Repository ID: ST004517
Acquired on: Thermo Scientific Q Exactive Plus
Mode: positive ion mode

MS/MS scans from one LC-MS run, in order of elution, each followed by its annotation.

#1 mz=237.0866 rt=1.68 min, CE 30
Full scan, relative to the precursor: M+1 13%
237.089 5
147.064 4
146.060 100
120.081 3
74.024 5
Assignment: Ion formula C11H13N2O4+; adduct and structure open.
Peak assignments: 74.024 = C2H4NO2+; 146.060 = C9H8NO+ loss of C2H5NO3; 237.089 = C11H13N2O4+ precursor
Chance of each structure for C11H12N2O4 [M+H]+: 34% 3-(3-hydroxy-2-oxo-2,3-dihydro-1H-indol-3-yl)-alanine, NC(CC1(O)C(=O)Nc2ccccc21)C(=O)O; 6% O=C(O)C(Cc1c[nH]c2ccc(O)cc12)NO; 4% Formylkynurenine, NC(CC(=O)c1ccccc1NC=O)C(=O)O; 56% not listed

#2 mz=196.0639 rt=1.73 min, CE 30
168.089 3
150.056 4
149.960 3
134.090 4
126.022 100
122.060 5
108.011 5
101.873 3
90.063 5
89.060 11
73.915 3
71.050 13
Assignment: C6H14NO4S+; most likely C6H13NO4S as [M+H]+. No structure assigned.
Peak assignments: 71.050 = C4H7O+; 89.060 = C4H9O2+; 108.011 = C2H6NO2S+ loss of C4H8O2; 126.022 = C2H8NO3S+ loss of C4H6O
Chance of each structure for C6H13NO4S [M+H]+: 14% 2-(butanoylamino)ethanesulfonic acid, CCCC(=O)NCCS(=O)(=O)O (in silico); 86% not listed

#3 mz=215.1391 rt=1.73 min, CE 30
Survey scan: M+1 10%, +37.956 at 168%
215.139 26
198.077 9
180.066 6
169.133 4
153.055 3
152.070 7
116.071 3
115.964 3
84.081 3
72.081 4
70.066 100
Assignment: C10H19N2O3+; most likely C10H18N2O3 as [M+H]+. No structure assigned.
Peak assignments: 70.066 = C4H8N+; 152.070 = C8H10NO2+ loss of C2H9NO; 169.133 = C9H17N2O+ loss of CH2O2; 215.139 = C10H19N2O3+ precursor
Chance of each structure for C10H18N2O3 [M+H]+: 16% H-Pro-Val-OH, CC(C)C(NC(=O)C1CCCN1)C(=O)O; 84% not listed

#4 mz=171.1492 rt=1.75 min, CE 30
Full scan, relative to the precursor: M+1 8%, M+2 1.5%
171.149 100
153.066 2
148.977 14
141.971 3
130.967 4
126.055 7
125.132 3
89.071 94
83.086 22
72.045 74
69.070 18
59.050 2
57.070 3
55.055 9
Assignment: C9H19N2O+; most likely C9H18N2O as [M+H]+. No structure assigned.
Peak assignments: 55.055 = C4H7+; 69.070 = C5H9+; 72.045 = C3H6NO+ loss of C6H13N; 83.086 = C6H11+ loss of C3H8N2O; 89.071 = C3H9N2O+ loss of C6H10; 171.149 = C9H19N2O+ precursor
Chance of each structure for C9H18N2O [M+H]+: 27% 3-Cyclohexyl-1,1-dimethylurea, CN(C)C(=O)NC1CCCCC1; 73% not listed

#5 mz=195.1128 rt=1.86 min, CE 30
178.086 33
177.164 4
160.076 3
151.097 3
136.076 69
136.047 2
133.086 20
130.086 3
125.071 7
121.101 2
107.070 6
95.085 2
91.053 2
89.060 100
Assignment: Ion formula C10H15N2O2+; adduct and structure open.
Peak assignments: 125.071 = C6H9N2O+ loss of C4H6O; 136.076 = C8H10NO+ loss of C2H5NO; 178.086 = C10H12NO2+ loss of NH3
